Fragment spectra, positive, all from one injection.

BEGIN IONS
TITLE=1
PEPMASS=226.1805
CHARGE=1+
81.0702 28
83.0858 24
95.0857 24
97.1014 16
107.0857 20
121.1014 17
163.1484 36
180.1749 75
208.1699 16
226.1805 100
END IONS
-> Level 3: related to the [M+H-H2O]+ ion of Brassylic acid, O=C(O)CCCCCCCCCCCC(=O)O, with +HN -O (-0.9840 Da). (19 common, 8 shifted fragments) Ion formula C13H24NO2+. The scaffold is a hypothesis. RT 9.2 min.
Fragment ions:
81.0702 C6H9+
83.0858 C6H11+
95.0857 C7H11+
97.1014 C7H13+
107.0857 C8H11+
121.1014 C9H13+
163.1484 C12H19+ (CH5NO2 lost)
180.1749 C12H22N+ (CH2O2 lost)
208.1699 C13H22NO+ (H2O lost)
226.1805 precursor

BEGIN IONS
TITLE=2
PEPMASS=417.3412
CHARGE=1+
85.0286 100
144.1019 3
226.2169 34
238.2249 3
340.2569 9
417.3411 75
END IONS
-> No annotation. RT 9.0 min.

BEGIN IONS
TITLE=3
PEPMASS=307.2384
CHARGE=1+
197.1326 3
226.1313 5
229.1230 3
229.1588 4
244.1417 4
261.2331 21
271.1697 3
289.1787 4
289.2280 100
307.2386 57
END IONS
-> Ion C18H31N2O2+, likely [M+H]+ of C18H30N2O2; structure open. Estimated probability 0.71. RT 9.0 min.
Fragment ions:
229.1588 C16H21O+ (C2H10N2O lost)
261.2331 C17H29N2+ (CH2O2 lost)
289.2280 C18H29N2O+ (H2O lost)
307.2386 precursor

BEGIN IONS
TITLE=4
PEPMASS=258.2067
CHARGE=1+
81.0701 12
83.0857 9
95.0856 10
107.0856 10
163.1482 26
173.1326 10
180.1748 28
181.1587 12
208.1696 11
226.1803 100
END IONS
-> Composition C14H28NO3+; not identified further. Estimated probability 1.00. RT 9.1 min.
Fragment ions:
81.0701 C6H9+
83.0857 C6H11+
95.0856 C7H11+
107.0856 C8H11+
163.1482 C12H19+ (C2H9NO3 lost)
173.1326 C13H17+ (CH11NO3 lost)
180.1748 C12H22N+ (C2H6O3 lost)
181.1587 C12H21O+ (C2H7NO2 lost)
208.1696 C13H22NO+ (CH6O2 lost)
226.1803 C13H24NO2+ (CH4O lost)

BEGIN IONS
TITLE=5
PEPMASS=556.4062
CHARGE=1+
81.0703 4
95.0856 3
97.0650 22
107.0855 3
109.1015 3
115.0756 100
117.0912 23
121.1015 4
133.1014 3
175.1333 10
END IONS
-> Ion C27H58NO10+, likely [M+NH4]+ of C27H54O10; structure open. Estimated probability 0.92. RT 9.0 min.
Fragment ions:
81.0703 C6H9+
97.0650 C6H9O+
115.0756 C6H11O2+
117.0912 C6H13O2+
175.1333 C9H19O3+

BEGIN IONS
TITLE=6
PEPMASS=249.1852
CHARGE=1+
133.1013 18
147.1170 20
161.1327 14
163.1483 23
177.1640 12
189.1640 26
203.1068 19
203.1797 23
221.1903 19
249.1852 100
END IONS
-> Composition C16H25O2+; not identified further. Estimated probability 1.00. RT 9.1 min.
Fragment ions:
133.1013 C10H13+
147.1170 C11H15+
161.1327 C12H17+ (C4H8O2 lost)
163.1483 C12H19+ (C4H6O2 lost)
177.1640 C13H21+ (C3H4O2 lost)
189.1640 C14H21+ (C2H4O2 lost)
203.1797 C15H23+ (CH2O2 lost)
221.1903 C15H25O+ (CO lost)
249.1852 precursor

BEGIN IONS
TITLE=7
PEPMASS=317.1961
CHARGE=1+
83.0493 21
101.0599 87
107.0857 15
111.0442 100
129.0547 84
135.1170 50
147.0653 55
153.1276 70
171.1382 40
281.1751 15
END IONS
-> Ion C16H29O6+, likely [M+H]+ of C16H28O6; structure open. Estimated probability 0.96. RT 8.6 min.
Fragment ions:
83.0493 C5H7O+
101.0599 C5H9O2+
107.0857 C8H11+
111.0442 C6H7O2+
129.0547 C6H9O3+
135.1170 C10H15+
147.0653 C6H11O4+
153.1276 C10H17O+
171.1382 C10H19O2+
281.1751 C16H25O4+ (2 H2O lost)

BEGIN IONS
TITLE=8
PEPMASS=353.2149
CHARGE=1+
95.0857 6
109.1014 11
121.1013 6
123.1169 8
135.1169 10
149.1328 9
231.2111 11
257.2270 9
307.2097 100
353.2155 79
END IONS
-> Ion C20H33O3S+, likely [M+H]+ of C20H32O3S; structure open. Estimated probability 0.88. RT 9.1 min.
Fragment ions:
95.0857 C7H11+
109.1014 C8H13+
121.1013 C9H13+
123.1169 C9H15+
135.1169 C10H15+
149.1328 C11H17+
231.2111 C17H27+
257.2270 C19H29+ (CH4O3S lost)
307.2097 C19H31OS+ (CH2O2 lost)
353.2155 precursor

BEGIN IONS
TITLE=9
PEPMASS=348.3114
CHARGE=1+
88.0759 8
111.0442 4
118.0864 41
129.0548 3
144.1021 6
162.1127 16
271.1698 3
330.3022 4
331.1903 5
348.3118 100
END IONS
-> Ion C19H42NO4+, likely [M+H]+ of C19H41NO4; structure open. Estimated probability 0.92. RT 9.3 min.
Fragment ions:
88.0759 C4H10NO+
111.0442 C6H7O2+
118.0864 C5H12NO2+
129.0548 C6H9O3+
144.1021 C7H14NO2+
162.1127 C7H16NO3+
348.3118 precursor
Possible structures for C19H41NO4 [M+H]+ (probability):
1-[bis(2-hydroxyethyl)amino]-3-dodecoxypropan-2-ol, CCCCCCCCCCCCOCC(O)CN(CCO)CCO 0.47
not listed 0.53

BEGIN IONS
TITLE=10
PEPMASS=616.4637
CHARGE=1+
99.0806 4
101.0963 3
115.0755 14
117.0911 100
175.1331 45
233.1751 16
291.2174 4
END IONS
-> PPG (10), CC(O)COC(C)COC(C)COC(C)COC(C)COC(C)COC(C)COC(C)COC(C)COC(C)CO or a close isomer (C30H62O11, [M+NH4]+). Estimated probability 0.95. RT 9.2 min.
Fragment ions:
99.0806 C6H11O+
115.0755 C6H11O2+
117.0911 C6H13O2+
175.1331 C9H19O3+
233.1751 C12H25O4+
291.2174 C15H31O5+
Possible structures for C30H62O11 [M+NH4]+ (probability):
PPG (10), CC(O)COC(C)COC(C)COC(C)COC(C)COC(C)COC(C)COC(C)COC(C)COC(C)CO 0.48
CC(O)COC(C)COC(C)COC(C)COC(C)COCC(C)OCC(C)OCC(C)OCC(C)OCC(C)O 0.10
not listed 0.42

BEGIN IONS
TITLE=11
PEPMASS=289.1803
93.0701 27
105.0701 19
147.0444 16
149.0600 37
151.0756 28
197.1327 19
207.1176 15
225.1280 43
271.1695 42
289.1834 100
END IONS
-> No annotation. RT 9.1 min.

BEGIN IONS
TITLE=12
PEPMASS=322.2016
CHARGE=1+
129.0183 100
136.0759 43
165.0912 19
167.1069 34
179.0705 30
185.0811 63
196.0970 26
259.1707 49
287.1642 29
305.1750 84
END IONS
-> Composition C18H28NO4+; not identified further. Estimated probability 1.00. RT 9.2 min.
Fragment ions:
129.0183 C5H5O4+
165.0912 C10H13O2+
167.1069 C10H15O2+
179.0705 C10H11O3+
185.0811 C9H13O4+
196.0970 C10H14NO3+
287.1642 C18H23O3+ (H2O + NH3 lost)
305.1750 C18H25O4+ (NH3 lost)

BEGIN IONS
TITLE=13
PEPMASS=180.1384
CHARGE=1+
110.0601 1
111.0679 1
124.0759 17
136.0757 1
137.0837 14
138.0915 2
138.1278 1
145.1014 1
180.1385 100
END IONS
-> Composition C11H18NO+; not identified further. Estimated probability 1.00. RT 8.8 min.
Fragment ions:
110.0601 C6H8NO+ (C5H10 lost)
124.0759 C7H10NO+ (C4H8 lost)
137.0837 C8H11NO+•
138.0915 C8H12NO+ (C3H6 lost)
180.1385 precursor

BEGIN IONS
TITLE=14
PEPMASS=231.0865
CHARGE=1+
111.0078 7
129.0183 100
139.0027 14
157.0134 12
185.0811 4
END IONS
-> Composition C10H15O6+; not identified further. Estimated probability 1.00. RT 8.7 min.
Fragment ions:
111.0078 C5H3O3+
129.0183 C5H5O4+
157.0134 C6H5O5+ (C4H10O lost)
185.0811 C9H13O4+ (CH2O2 lost)

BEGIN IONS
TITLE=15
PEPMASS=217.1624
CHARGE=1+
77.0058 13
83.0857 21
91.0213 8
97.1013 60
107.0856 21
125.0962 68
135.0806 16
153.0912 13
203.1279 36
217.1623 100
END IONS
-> Ion C12H25OS+, likely [M+H]+ of C12H24OS; structure open. Estimated probability 0.90. RT 9.3 min.
Fragment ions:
77.0058 C2H5OS+
83.0857 C6H11+
91.0213 C3H7OS+
97.1013 C7H13+
107.0856 C8H11+
125.0962 C8H13O+ (C4H12S lost)
217.1623 precursor

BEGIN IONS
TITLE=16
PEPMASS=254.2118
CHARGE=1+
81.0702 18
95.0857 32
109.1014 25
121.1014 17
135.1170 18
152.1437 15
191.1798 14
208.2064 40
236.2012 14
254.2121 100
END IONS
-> Composition C15H28NO2+; not identified further. Estimated probability 0.99. RT 8.9 min.
Fragment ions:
81.0702 C6H9+
95.0857 C7H11+
109.1014 C8H13+
121.1014 C9H13+
135.1170 C10H15+
152.1437 C10H18N+
191.1798 C14H23+ (CH5NO2 lost)
208.2064 C14H26N+ (CH2O2 lost)
236.2012 C15H26NO+ (H2O lost)
254.2121 precursor

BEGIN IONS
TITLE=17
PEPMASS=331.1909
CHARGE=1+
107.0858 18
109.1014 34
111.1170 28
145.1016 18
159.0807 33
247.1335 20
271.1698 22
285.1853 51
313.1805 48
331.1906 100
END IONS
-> Composition C20H27O4+; not identified further. Estimated probability 1.00. RT 9.1 min.
Fragment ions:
107.0858 C8H11+
109.1014 C8H13+
111.1170 C8H15+
145.1016 C11H13+
159.0807 C11H11O+
247.1335 C15H19O3+ (C5H8O lost)
271.1698 C18H23O2+ (C2H4O2 lost)
285.1853 C19H25O2+ (CH2O2 lost)
313.1805 C20H25O3+ (H2O lost)
331.1906 precursor

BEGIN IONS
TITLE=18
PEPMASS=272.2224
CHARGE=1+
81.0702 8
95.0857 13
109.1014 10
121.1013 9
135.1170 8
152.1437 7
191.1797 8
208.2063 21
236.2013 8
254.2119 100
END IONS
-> Ion C15H30NO3+, likely [M+H]+ of C15H29NO3; structure open. Estimated probability 0.98. RT 8.9 min.
Fragment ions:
81.0702 C6H9+
95.0857 C7H11+
109.1014 C8H13+
121.1013 C9H13+
135.1170 C10H15+
152.1437 C10H18N+
191.1797 C14H23+ (CH7NO3 lost)
208.2063 C14H26N+ (CH2O2 + H2O lost)
236.2013 C15H26NO+ (2 H2O lost)
254.2119 C15H28NO2+ (H2O lost)
Possible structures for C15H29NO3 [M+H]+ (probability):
15-amino-15-oxopentadecanoic acid, NC(=O)CCCCCCCCCCCCCC(=O)O (in silico) 0.16
not listed 0.84

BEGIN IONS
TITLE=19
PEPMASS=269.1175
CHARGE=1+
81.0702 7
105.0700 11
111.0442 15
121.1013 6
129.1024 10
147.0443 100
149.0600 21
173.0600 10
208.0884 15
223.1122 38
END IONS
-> Composition C17H17O3+; not identified further. Estimated probability 1.00. RT 8.8 min.
Fragment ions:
81.0702 C6H9+
105.0700 C8H9+
111.0442 C6H7O2+
121.1013 C9H13+
147.0443 C9H7O2+
149.0600 C9H9O2+
173.0600 C11H9O2+ (C6H8O lost)
208.0884 C15H12O+•
223.1122 C16H15O+ (CH2O2 lost)

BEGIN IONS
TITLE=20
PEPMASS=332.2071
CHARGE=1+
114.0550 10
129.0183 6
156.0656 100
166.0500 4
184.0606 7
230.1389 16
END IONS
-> Ion C16H30NO6+, likely [M+H]+ of C16H29NO6; structure open. Estimated probability 0.98. RT 9.2 min.
Fragment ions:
114.0550 C5H8NO2+
129.0183 C5H5O4+
156.0656 C7H10NO3+
230.1389 C11H20NO4+

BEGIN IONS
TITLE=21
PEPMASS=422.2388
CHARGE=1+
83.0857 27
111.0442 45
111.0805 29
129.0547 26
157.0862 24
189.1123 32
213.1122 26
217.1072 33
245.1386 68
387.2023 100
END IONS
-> Ion C19H36NO9+, likely [M+NH4]+ of C19H32O9; structure open. Estimated probability 1.00. RT 8.8 min.
Fragment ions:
83.0857 C6H11+
111.0442 C6H7O2+
111.0805 C7H11O+
129.0547 C6H9O3+
157.0862 C8H13O3+
189.1123 C9H17O4+
213.1122 C11H17O4+
217.1072 C10H17O5+
245.1386 C12H21O5+
387.2023 C19H31O8+ (H2O + NH3 lost)

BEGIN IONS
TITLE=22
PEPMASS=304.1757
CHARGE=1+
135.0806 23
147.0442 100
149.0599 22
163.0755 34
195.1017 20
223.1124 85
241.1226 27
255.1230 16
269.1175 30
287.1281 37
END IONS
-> Ion C14H26NO6+, likely [M+NH4]+ of C14H22O6; structure open. Estimated probability 0.96. RT 9.0 min.
Fragment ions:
135.0806 C9H11O+
147.0442 C9H7O2+
149.0599 C9H9O2+
163.0755 C10H11O2+
195.1017 C11H15O3+
255.1230 C13H19O5+ (CH7NO lost)

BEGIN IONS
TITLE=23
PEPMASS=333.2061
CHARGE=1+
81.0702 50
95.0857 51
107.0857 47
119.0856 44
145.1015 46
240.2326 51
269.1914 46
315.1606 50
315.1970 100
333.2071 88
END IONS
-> Composition C20H29O4+; not identified further. Estimated probability 1.00. RT 8.7 min.
Fragment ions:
81.0702 C6H9+
95.0857 C7H11+
107.0857 C8H11+
119.0856 C9H11+
145.1015 C11H13+
269.1914 C19H25O+ (CH2O2 + H2O lost)
315.1970 C20H27O3+ (H2O lost)
333.2071 precursor

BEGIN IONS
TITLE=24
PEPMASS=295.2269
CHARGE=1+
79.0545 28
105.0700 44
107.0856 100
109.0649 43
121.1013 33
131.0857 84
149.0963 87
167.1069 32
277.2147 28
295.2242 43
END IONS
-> Composition C18H31O3+; not identified further. Estimated probability 1.00. RT 9.2 min.
Fragment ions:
79.0545 C6H7+
105.0700 C8H9+
107.0856 C8H11+
109.0649 C7H9O+
121.1013 C9H13+
131.0857 C10H11+
149.0963 C10H13O+
167.1069 C10H15O2+
295.2242 precursor

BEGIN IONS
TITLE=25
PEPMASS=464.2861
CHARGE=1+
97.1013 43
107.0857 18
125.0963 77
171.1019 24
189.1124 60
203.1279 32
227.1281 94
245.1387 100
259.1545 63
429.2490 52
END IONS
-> Ion C22H42NO9+, likely [M+NH4]+ of C22H38O9; structure open. Estimated probability 1.00. RT 9.3 min.
Fragment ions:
97.1013 C7H13+
107.0857 C8H11+
125.0963 C8H13O+
171.1019 C9H15O3+
189.1124 C9H17O4+
203.1279 C10H19O4+
227.1281 C12H19O4+
245.1387 C12H21O5+
259.1545 C13H23O5+
429.2490 C22H37O8+ (H2O + NH3 lost)
Possible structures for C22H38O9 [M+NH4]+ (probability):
COC(=O)CCCCCCCC(=O)OCC(O)COC(=O)CCCCCCCC(=O)O (in silico) 0.05
COC(=O)CCCCCCCC(=O)OC(CO)COC(=O)CCCCCCCC(=O)O (in silico) 0.04
COC(=O)CCCCCCCC(=O)OCC(CO)OC(=O)CCCCCCCC(=O)O (in silico) 0.04
not listed 0.87

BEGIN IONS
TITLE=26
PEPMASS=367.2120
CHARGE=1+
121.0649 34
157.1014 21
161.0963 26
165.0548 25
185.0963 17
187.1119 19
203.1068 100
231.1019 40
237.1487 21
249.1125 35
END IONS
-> Composition C20H31O6+; not identified further. Estimated probability 1.00. RT 9.1 min.
Fragment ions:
121.0649 C8H9O+
157.1014 C12H13+
161.0963 C11H13O+
165.0548 C9H9O3+
185.0963 C13H13O+
187.1119 C13H15O+
203.1068 C13H15O2+
237.1487 C14H21O3+
249.1125 C14H17O4+

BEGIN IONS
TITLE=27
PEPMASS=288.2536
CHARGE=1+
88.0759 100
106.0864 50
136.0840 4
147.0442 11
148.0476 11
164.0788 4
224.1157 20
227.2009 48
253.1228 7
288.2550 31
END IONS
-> Level 3: C16H33NO3 | [M+H]+ | Lauryl diethanolamide or isomer | CCCCCCCCCCCC(=O)N(CCO)CCO The spectrum does not place double bonds or branches. RT 9.0 min.
Fragment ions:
88.0759 C4H10NO+
106.0864 C4H12NO2+
227.2009 C14H27O2+ (C2H7NO lost)
288.2550 precursor

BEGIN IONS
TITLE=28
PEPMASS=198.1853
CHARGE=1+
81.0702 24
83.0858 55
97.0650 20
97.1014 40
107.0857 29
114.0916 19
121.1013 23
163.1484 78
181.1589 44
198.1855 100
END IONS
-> Composition C12H24NO+; not identified further. Estimated probability 1.00. RT 9.2 min.
Fragment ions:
81.0702 C6H9+
83.0858 C6H11+
97.0650 C6H9O+
97.1014 C7H13+
107.0857 C8H11+ (C4H13NO lost)
114.0916 C6H12NO+ (C6H12 lost)
121.1013 C9H13+ (C3H11NO lost)
163.1484 C12H19+ (H2O + NH3 lost)
181.1589 C12H21O+ (NH3 lost)
198.1855 precursor

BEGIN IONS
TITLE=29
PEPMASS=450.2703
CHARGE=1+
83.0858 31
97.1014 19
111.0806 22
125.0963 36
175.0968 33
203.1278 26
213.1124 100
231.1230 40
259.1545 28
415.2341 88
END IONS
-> Ion C21H40NO9+, likely [M+NH4]+ of C21H36O9; structure open. Estimated probability 0.98. RT 9.0 min.
Fragment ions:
83.0858 C6H11+
97.1014 C7H13+
111.0806 C7H11O+
125.0963 C8H13O+
175.0968 C8H15O4+
203.1278 C10H19O4+
213.1124 C11H17O4+
231.1230 C11H19O5+
259.1545 C13H23O5+
415.2341 C21H35O8+ (H2O + NH3 lost)

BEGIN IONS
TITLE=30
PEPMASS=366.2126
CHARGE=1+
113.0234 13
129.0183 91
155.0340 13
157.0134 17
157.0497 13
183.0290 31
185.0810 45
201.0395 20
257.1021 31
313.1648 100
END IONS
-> Ion C16H32NO8+, likely [M+NH4]+ of C16H28O8; structure open. Estimated probability 0.97. RT 8.7 min.
Fragment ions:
113.0234 C5H5O3+
129.0183 C5H5O4+
155.0340 C7H7O4+
157.0134 C6H5O5+
157.0497 C7H9O4+
183.0290 C8H7O5+
185.0810 C9H13O4+
201.0395 C8H9O6+
313.1648 C16H25O6+ (2 H2O + NH3 lost)

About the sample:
Source given for the study: environmental samples
Mass spectrometer: Q Exactive
Study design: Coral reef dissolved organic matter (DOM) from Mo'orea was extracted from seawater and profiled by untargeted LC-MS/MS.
Material: seawater DOM (PPL extract)
Setting: coral reef, Mo'orea
Method: Q Exactive LC-MS/MS, PPL extract
Title: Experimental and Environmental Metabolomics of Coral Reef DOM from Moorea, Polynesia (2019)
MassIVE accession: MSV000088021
